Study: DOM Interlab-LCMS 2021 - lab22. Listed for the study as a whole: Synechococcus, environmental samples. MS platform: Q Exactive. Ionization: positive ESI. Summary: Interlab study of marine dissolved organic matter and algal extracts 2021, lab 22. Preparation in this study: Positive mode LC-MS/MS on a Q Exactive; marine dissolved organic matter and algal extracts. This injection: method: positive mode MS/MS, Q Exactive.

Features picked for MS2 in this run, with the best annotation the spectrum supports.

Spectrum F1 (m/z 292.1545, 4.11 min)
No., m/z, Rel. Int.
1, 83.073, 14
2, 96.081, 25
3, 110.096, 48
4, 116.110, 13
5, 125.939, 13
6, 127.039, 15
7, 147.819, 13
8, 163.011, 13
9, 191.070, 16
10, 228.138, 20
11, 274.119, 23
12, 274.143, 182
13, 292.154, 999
The ion is C16H22NO4+. Estimated probability 0.98.
Peaks:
96.081 = C6H10N+
110.096 = C7H12N+
127.039 = C6H7O3+
191.070 = C11H11O3+
228.138 = C15H18NO+ loss of CH2O2 + H2O
274.119 = C16H18O4+•
274.143 = C16H20NO3+ loss of H2O
292.154 = C16H22NO4+ precursor

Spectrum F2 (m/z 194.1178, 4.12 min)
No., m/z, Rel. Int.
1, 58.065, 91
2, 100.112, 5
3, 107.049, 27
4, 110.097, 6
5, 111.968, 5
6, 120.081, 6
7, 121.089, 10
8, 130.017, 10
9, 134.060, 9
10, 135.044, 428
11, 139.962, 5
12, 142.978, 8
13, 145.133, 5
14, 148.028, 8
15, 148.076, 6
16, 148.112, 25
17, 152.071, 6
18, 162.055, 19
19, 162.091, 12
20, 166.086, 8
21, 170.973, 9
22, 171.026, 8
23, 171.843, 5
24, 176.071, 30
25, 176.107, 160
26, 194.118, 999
The ion is C11H16NO2+. Estimated probability 1.00.
Peaks:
58.065 = C3H8N+
107.049 = C7H7O+ loss of C4H9NO
135.044 = C8H7O2+ loss of C3H9N
148.112 = C10H14N+ loss of CH2O2
176.107 = C11H14NO+ loss of H2O
194.118 = C11H16NO2+ precursor

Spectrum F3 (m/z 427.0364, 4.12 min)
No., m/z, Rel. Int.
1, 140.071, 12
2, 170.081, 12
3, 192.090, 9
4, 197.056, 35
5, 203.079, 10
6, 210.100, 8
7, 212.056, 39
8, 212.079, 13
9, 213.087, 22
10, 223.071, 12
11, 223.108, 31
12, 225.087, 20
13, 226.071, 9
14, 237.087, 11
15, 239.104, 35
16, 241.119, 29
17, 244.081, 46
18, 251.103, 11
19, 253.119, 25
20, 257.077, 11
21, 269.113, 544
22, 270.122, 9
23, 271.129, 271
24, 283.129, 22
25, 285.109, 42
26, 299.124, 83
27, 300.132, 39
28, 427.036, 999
Unassigned.

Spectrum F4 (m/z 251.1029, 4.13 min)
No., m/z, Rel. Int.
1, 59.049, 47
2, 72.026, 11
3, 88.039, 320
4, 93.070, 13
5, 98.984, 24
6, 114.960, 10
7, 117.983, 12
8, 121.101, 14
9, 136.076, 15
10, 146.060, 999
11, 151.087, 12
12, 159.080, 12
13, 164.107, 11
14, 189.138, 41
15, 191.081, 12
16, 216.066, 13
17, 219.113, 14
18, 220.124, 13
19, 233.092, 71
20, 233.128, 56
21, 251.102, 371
C12H15N2O4+; most likely C12H14N2O4 as [M+H]+. No structure assigned. Estimated probability 0.79.
Peaks:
59.049 = C3H7O+
88.039 = C3H6NO2+
146.060 = C9H8NO+
233.092 = C12H13N2O3+ loss of H2O
251.102 = C12H15N2O4+ precursor
Chance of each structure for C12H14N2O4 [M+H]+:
COC(=O)C(N)CC1(O)C(=O)Nc2ccccc21 (in silico), p=10%
none of these, p=90%

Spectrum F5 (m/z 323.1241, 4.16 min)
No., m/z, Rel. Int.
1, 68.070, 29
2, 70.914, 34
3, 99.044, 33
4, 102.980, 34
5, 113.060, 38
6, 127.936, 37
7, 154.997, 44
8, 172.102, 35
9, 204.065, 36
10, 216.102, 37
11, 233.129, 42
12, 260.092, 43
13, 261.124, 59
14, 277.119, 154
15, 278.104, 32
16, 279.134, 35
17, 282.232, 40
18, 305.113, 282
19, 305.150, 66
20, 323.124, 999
Best ion formula, uncertain: C15H19N2O6+. Estimated probability 0.81.
Peaks:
99.044 = C5H7O2+
113.060 = C6H9O2+
204.065 = C11H10NO3+
216.102 = C13H14NO2+
233.129 = C13H17N2O2+ loss of C2H2O4
260.092 = C14H14NO4+ loss of CH5NO2
261.124 = C14H17N2O3+ loss of CH2O3
277.119 = C14H17N2O4+ loss of CH2O2
279.134 = C14H19N2O4+ loss of CO2
305.113 = C15H17N2O5+ loss of H2O
323.124 = C15H19N2O6+ precursor

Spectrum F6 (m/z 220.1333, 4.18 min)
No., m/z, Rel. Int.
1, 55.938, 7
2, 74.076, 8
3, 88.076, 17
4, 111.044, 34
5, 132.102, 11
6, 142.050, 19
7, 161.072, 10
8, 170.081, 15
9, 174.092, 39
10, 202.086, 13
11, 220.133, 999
The ion is C13H18NO2+. Estimated probability 0.93.
Peaks:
88.076 = C4H10NO+
111.044 = C6H7O2+
132.102 = C6H14NO2+ loss of C7H4
174.092 = C11H12NO+ loss of C2H6O
220.133 = C13H18NO2+ precursor
Chance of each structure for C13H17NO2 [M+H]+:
ethyl (E)-3-[4-(dimethylamino)phenyl]prop-2-enoate, CCOC(=O)C=Cc1ccc(N(C)C)cc1, p=11%
none of these, p=89%

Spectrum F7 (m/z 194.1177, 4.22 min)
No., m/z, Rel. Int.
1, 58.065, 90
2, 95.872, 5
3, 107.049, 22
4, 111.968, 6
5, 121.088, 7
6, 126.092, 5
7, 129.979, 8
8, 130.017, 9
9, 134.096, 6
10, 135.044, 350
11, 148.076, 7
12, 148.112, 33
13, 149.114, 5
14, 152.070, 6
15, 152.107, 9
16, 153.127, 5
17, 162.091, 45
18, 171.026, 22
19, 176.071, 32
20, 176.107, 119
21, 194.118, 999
C11H16NO2+; most likely C11H16NO2 as [M]+. No structure assigned. Estimated probability 0.84.
Peaks:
58.065 = C3H8N+
107.049 = C7H7O+ loss of C4H9NO
135.044 = C8H7O2+ loss of C3H9N
148.112 = C10H14N+ loss of CH2O2
162.091 = C10H12NO+ loss of CH4O
176.107 = C11H14NO+ loss of H2O
194.118 = C11H16NO2+ precursor
Chance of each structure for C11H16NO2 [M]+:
(4-carboxyphenyl)methyl-trimethylazanium, C[N+](C)(C)Cc1ccc(C(=O)O)cc1, p=52%
(3-carboxyphenyl)methyl-trimethylazanium, C[N+](C)(C)Cc1cccc(C(=O)O)c1, p=6%
none of these, p=42%

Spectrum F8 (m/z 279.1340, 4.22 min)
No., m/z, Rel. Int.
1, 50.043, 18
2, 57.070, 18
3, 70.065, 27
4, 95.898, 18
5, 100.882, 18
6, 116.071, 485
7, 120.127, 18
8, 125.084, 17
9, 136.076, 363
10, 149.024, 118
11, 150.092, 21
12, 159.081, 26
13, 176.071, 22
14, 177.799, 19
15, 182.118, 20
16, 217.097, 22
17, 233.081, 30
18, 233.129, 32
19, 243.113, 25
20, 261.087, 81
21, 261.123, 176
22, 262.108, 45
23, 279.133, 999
C14H19N2O4+; most likely C14H18N2O4 as [M+H]+. No structure assigned. Likely class: Carboxylic acids and derivatives. Estimated probability 0.95.
Peaks:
70.065 = C4H8N+
116.071 = C5H10NO2+
136.076 = C8H10NO+
149.024 = C8H5O3+
150.092 = C9H12NO+
159.081 = C11H11O+
176.071 = C10H10NO2+
182.118 = C10H16NO2+ loss of C4H3NO2
217.097 = C12H13N2O2+ loss of C2H6O2
233.081 = C13H13O4+ loss of CH6N2
233.129 = C13H17N2O2+ loss of CH2O2
243.113 = C14H15N2O2+ loss of 2 H2O
261.123 = C14H17N2O3+ loss of H2O
262.108 = C14H16NO4+ loss of NH3
279.133 = C14H19N2O4+ precursor
Chance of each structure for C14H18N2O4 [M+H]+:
tyrosyl-proline, NC(Cc1ccc(O)cc1)C(=O)N1CCCC1C(=O)O, p=30%
none of these, p=70%

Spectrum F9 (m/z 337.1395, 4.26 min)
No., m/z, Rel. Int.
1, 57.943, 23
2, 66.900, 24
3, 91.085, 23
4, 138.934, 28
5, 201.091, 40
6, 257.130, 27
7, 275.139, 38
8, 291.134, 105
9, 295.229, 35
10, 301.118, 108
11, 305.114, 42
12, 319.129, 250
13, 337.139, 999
Best ion formula, uncertain: C16H21N2O6+. Estimated probability 0.79.
Peaks:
201.091 = C13H13O2+
275.139 = C15H19N2O3+ loss of CH2O3
291.134 = C15H19N2O4+ loss of CH2O2
301.118 = C16H17N2O4+ loss of 2 H2O
305.114 = C15H17N2O5+ loss of CH4O
319.129 = C16H19N2O5+ loss of H2O
337.139 = C16H21N2O6+ precursor
Chance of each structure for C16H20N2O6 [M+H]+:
Pyriferine C, COc1ccc(C)c(C(=O)C2(C)N=C(O)CCC(N)C(=O)O2)c1O, p=20%
none of these, p=80%

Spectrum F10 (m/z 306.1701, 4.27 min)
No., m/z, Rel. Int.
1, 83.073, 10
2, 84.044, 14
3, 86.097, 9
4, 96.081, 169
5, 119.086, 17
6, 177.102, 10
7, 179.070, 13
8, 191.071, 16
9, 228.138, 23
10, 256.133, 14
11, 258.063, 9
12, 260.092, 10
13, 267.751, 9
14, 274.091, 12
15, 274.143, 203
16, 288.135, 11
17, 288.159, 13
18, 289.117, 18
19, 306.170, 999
C17H24NO4+; most likely C17H23NO4 as [M+H]+. No structure assigned. Estimated probability 0.78.
Peaks:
84.044 = C4H6NO+
86.097 = C5H12N+
96.081 = C6H10N+
119.086 = C9H11+
179.070 = C10H11O3+
191.071 = C11H11O3+
228.138 = C15H18NO+ loss of C2H6O3
256.133 = C16H18NO2+ loss of CH6O2
274.143 = C16H20NO3+ loss of CH4O
288.159 = C17H22NO3+ loss of H2O
306.170 = C17H24NO4+ precursor
Chance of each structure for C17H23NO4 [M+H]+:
COC1CC=C2CCN3CCCC4(O)COC(=O)C=C4C23C1, p=19%
none of these, p=81%

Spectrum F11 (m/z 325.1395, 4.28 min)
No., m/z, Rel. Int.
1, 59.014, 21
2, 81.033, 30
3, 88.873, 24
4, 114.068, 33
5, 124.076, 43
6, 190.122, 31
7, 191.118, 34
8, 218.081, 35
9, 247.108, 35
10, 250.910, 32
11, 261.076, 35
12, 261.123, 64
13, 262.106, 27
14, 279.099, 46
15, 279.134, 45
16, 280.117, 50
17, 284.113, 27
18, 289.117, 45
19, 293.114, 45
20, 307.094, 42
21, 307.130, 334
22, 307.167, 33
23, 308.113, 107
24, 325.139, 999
C15H21N2O6+; most likely C15H20N2O6 as [M+H]+. No structure assigned. Estimated probability 0.71.
Peaks:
81.033 = C5H5O+
124.076 = C7H10NO+
190.122 = C12H16NO+
191.118 = C11H15N2O+
218.081 = C12H12NO3+
247.108 = C13H15N2O3+ loss of C2H6O3
261.076 = C14H13O5+ loss of CH8N2O
261.123 = C14H17N2O3+ loss of CH2O2 + H2O
279.134 = C14H19N2O4+ loss of CH2O2
280.117 = C14H18NO5+ loss of CH3NO
284.113 = C13H18NO6+ loss of C2H3N
293.114 = C14H17N2O5+ loss of CH4O
307.130 = C15H19N2O5+ loss of H2O
308.113 = C15H18NO6+ loss of NH3
325.139 = C15H21N2O6+ precursor

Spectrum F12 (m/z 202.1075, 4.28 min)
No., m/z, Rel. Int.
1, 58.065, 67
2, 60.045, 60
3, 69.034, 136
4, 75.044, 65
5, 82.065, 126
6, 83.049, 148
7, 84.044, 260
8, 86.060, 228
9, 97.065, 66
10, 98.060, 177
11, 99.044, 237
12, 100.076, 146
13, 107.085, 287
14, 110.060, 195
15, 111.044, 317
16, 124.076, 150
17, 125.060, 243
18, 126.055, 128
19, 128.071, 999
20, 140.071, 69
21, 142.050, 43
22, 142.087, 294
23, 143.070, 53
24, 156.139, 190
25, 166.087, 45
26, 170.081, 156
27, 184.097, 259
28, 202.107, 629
No annotation.

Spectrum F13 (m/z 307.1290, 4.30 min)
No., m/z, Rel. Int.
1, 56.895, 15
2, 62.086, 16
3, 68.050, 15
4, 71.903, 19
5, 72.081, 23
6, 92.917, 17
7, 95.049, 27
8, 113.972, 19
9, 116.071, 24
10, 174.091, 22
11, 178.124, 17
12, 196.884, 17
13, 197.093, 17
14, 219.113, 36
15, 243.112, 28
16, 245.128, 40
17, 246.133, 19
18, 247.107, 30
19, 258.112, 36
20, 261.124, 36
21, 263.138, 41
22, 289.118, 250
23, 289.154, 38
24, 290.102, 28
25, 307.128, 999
The ion is C15H19N2O5+. Estimated probability 0.96.
Peaks:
68.050 = C4H6N+
72.081 = C4H10N+
95.049 = C6H7O+
116.071 = C5H10NO2+
174.091 = C11H12NO+
197.093 = C9H13N2O3+
219.113 = C12H15N2O2+ loss of C3H4O3
243.112 = C14H15N2O2+ loss of CH2O2 + H2O
245.128 = C14H17N2O2+ loss of CH2O3
247.107 = C13H15N2O3+ loss of C2H4O2
261.124 = C14H17N2O3+ loss of CH2O2
263.138 = C14H19N2O3+ loss of CO2
289.118 = C15H17N2O4+ loss of H2O
290.102 = C15H16NO5+ loss of NH3
307.128 = C15H19N2O5+ precursor

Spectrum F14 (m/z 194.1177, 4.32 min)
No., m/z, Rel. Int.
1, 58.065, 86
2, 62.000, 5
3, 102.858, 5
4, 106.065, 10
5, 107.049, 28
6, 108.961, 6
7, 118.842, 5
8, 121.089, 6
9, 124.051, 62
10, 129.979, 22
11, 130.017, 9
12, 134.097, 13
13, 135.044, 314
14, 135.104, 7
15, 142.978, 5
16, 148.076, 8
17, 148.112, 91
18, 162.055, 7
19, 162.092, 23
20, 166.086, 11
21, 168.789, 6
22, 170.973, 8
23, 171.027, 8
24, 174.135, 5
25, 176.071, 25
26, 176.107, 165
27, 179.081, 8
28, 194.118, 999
C11H16NO2+; most likely C11H15NO2 as [M+H]+. No structure assigned. Estimated probability 0.74.
Peaks:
58.065 = C3H8N+
107.049 = C7H7O+ loss of C4H9NO
134.097 = C9H12N+ loss of C2H4O2
135.044 = C8H7O2+ loss of C3H9N
148.112 = C10H14N+ loss of CH2O2
162.092 = C10H12NO+ loss of CH4O
176.107 = C11H14NO+ loss of H2O
194.118 = C11H16NO2+ precursor

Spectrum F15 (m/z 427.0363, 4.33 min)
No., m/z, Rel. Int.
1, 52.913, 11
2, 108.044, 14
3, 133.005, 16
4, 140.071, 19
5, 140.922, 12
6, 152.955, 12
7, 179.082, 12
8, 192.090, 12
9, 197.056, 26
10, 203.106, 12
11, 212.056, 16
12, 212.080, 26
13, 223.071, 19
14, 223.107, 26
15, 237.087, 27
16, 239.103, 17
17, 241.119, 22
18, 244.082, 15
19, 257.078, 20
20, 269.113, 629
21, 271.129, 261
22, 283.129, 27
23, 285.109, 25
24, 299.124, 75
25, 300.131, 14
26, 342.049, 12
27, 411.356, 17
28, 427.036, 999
No confident match or formula.

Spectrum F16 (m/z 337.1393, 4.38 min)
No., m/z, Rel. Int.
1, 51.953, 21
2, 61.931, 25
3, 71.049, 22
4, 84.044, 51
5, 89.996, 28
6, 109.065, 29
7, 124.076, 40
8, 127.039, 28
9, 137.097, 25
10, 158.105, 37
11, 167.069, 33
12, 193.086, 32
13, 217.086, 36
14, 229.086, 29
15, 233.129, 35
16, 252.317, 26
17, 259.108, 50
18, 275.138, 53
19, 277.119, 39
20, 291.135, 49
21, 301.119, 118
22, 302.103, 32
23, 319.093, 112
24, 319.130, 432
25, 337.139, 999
Best ion formula, uncertain: C16H21N2O6+. Estimated probability 0.80.
Peaks:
71.049 = C4H7O+
84.044 = C4H6NO+
109.065 = C7H9O+
124.076 = C7H10NO+
127.039 = C6H7O3+
137.097 = C9H13O+
193.086 = C11H13O3+
217.086 = C13H13O3+
229.086 = C14H13O3+
233.129 = C13H17N2O2+
259.108 = C14H15N2O3+ loss of C2H6O3
277.119 = C14H17N2O4+ loss of C2H4O2
291.135 = C15H19N2O4+ loss of CH2O2
301.119 = C16H17N2O4+ loss of 2 H2O
302.103 = C16H16NO5+ loss of H2O + NH3
319.130 = C16H19N2O5+ loss of H2O
337.139 = C16H21N2O6+ precursor
Chance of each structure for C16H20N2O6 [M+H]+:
Pyriferine C, COc1ccc(C)c(C(=O)C2(C)N=C(O)CCC(N)C(=O)O2)c1O, p=26%
3,4-bis(4-isocyanatobutyl)hexa-2,4-dienedioic acid, O=C=NCCCCC(=CC(=O)O)C(=CC(=O)O)CCCCN=C=O, p=10%
none of these, p=64%

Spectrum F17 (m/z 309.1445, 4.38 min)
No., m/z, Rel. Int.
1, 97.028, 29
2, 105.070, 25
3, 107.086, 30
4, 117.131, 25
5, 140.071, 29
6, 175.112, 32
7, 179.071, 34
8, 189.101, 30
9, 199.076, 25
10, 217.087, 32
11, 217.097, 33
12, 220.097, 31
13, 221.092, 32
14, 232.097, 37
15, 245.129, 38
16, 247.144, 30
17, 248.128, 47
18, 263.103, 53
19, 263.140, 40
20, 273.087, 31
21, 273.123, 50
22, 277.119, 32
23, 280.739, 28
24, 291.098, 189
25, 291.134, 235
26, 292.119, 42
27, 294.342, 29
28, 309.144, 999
The ion is C15H21N2O5+. Estimated probability 0.97.
Peaks:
97.028 = C5H5O2+
105.070 = C8H9+
107.086 = C8H11+
140.071 = C7H10NO2+
175.112 = C12H15O+
179.071 = C10H11O3+
189.101 = C11H13N2O+
199.076 = C13H11O2+
217.087 = C13H13O3+ loss of C2H8N2O2
217.097 = C12H13N2O2+ loss of C3H8O3
220.097 = C12H14NO3+ loss of C3H7NO2
221.092 = C11H13N2O3+ loss of C4H8O2
232.097 = C13H14NO3+ loss of C2H7NO2
245.129 = C14H17N2O2+ loss of CH2O2 + H2O
247.144 = C14H19N2O2+ loss of CH2O3
248.128 = C14H18NO3+ loss of CH3NO2
263.103 = C13H15N2O4+ loss of C2H6O
263.140 = C14H19N2O3+ loss of CH2O2
273.123 = C15H17N2O3+ loss of 2 H2O
277.119 = C14H17N2O4+ loss of CH4O
291.134 = C15H19N2O4+ loss of H2O
292.119 = C15H18NO5+ loss of NH3
309.144 = C15H21N2O5+ precursor

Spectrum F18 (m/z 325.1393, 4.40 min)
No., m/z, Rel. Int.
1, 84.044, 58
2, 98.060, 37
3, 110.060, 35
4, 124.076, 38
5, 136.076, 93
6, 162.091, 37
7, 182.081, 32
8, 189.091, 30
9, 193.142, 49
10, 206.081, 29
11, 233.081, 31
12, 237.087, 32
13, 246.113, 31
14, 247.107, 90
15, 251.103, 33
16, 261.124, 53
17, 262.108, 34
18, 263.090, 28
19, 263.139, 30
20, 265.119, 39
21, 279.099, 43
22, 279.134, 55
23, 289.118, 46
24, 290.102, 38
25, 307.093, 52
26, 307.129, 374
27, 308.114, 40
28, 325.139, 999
The ion is C15H21N2O6+. Estimated probability 0.98.
Peaks:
84.044 = C4H6NO+
98.060 = C5H8NO+
110.060 = C6H8NO+
124.076 = C7H10NO+
136.076 = C8H10NO+
162.091 = C10H12NO+
182.081 = C9H12NO3+
189.091 = C12H13O2+
206.081 = C11H12NO3+
233.081 = C13H13O4+ loss of C2H8N2O2
237.087 = C11H13N2O4+ loss of C4H8O2
246.113 = C14H16NO3+ loss of CH5NO3
247.107 = C13H15N2O3+ loss of C2H6O3
251.103 = C12H15N2O4+ loss of C3H6O2
261.124 = C14H17N2O3+ loss of CH2O2 + H2O
262.108 = C14H16NO4+ loss of CH5NO2
263.090 = C14H15O5+ loss of CH6N2O
263.139 = C14H19N2O3+ loss of CH2O3
265.119 = C13H17N2O4+ loss of C2H4O2
279.134 = C14H19N2O4+ loss of CH2O2
289.118 = C15H17N2O4+ loss of 2 H2O
290.102 = C15H16NO5+ loss of H2O + NH3
307.129 = C15H19N2O5+ loss of H2O
308.114 = C15H18NO6+ loss of NH3
325.139 = C15H21N2O6+ precursor

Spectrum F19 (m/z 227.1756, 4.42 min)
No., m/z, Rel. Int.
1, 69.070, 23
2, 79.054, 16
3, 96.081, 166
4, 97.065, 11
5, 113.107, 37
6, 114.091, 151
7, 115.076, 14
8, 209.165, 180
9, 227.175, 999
The ion is C12H23N2O2+. Estimated probability 0.99.
Peaks:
69.070 = C5H9+
79.054 = C6H7+
96.081 = C6H10N+
97.065 = C6H9O+
113.107 = C6H13N2+
114.091 = C6H12NO+
115.076 = C6H11O2+
209.165 = C12H21N2O+ loss of H2O
227.175 = C12H23N2O2+ precursor

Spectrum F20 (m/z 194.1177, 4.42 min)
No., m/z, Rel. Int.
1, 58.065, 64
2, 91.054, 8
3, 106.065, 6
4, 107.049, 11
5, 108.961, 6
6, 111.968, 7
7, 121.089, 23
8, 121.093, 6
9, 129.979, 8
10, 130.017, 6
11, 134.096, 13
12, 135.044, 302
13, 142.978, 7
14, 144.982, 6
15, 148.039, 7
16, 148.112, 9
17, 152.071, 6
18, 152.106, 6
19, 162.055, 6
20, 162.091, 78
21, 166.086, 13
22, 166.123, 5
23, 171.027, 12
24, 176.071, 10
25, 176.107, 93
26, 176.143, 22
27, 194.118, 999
C11H16NO2+; most likely C11H15NO2 as [M+H]+. No structure assigned. Estimated probability 0.74.
Peaks:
58.065 = C3H8N+
134.096 = C9H12N+ loss of C2H4O2
135.044 = C8H7O2+ loss of C3H9N
162.091 = C10H12NO+ loss of CH4O
166.086 = C9H12NO2+ loss of C2H4
176.107 = C11H14NO+ loss of H2O
194.118 = C11H16NO2+ precursor

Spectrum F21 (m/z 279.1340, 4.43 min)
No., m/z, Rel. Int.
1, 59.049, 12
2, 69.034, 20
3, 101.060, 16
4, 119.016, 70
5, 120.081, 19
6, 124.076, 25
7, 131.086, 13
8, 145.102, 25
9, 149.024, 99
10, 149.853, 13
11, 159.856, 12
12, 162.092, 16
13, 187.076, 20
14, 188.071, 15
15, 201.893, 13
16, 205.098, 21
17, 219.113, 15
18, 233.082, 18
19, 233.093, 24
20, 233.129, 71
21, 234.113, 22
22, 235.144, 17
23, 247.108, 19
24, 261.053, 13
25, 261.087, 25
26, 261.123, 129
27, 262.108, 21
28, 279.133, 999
C14H19N2O4+; most likely C14H18N2O4 as [M+H]+. No structure assigned. Estimated probability 0.83.
Peaks:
59.049 = C3H7O+
69.034 = C4H5O+
101.060 = C5H9O2+
120.081 = C8H10N+
124.076 = C7H10NO+
131.086 = C10H11+
145.102 = C11H13+
149.024 = C8H5O3+
162.092 = C10H12NO+
187.076 = C12H11O2+ loss of C2H8N2O2
188.071 = C11H10NO2+ loss of C3H9NO2
205.098 = C11H13N2O2+ loss of C3H6O2
219.113 = C12H15N2O2+ loss of C2H4O2
233.082 = C13H13O4+ loss of CH6N2
233.093 = C12H13N2O3+ loss of C2H6O
233.129 = C13H17N2O2+ loss of CH2O2
234.113 = C13H16NO3+ loss of CH3NO
235.144 = C13H19N2O2+ loss of CO2
247.108 = C13H15N2O3+ loss of CH4O
261.123 = C14H17N2O3+ loss of H2O
262.108 = C14H16NO4+ loss of NH3
279.133 = C14H19N2O4+ precursor

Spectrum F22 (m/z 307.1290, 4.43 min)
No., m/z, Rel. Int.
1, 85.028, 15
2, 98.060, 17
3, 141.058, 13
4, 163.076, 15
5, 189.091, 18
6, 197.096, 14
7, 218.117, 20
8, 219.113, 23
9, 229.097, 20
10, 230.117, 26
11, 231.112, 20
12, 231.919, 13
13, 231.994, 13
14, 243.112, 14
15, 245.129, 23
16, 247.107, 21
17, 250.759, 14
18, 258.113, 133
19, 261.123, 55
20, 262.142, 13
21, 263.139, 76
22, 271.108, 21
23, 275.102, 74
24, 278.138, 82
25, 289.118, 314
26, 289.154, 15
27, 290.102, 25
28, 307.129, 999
The ion is C15H19N2O5+. Estimated probability 0.97.
Peaks:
85.028 = C4H5O2+
98.060 = C5H8NO+
163.076 = C10H11O2+
189.091 = C12H13O2+
197.096 = C14H13O+
218.117 = C13H16NO2+ loss of C2H3NO3
219.113 = C12H15N2O2+ loss of C3H4O3
229.097 = C13H13N2O2+ loss of C2H6O3
230.117 = C14H16NO2+ loss of CH3NO3
231.112 = C13H15N2O2+ loss of C2H4O3
243.112 = C14H15N2O2+ loss of CH2O2 + H2O
245.129 = C14H17N2O2+ loss of CH2O3
247.107 = C13H15N2O3+ loss of C2H4O2
261.123 = C14H17N2O3+ loss of CH2O2
263.139 = C14H19N2O3+ loss of CO2
271.108 = C15H15N2O3+ loss of 2 H2O
275.102 = C14H15N2O4+ loss of CH4O
289.118 = C15H17N2O4+ loss of H2O
290.102 = C15H16NO5+ loss of NH3
307.129 = C15H19N2O5+ precursor
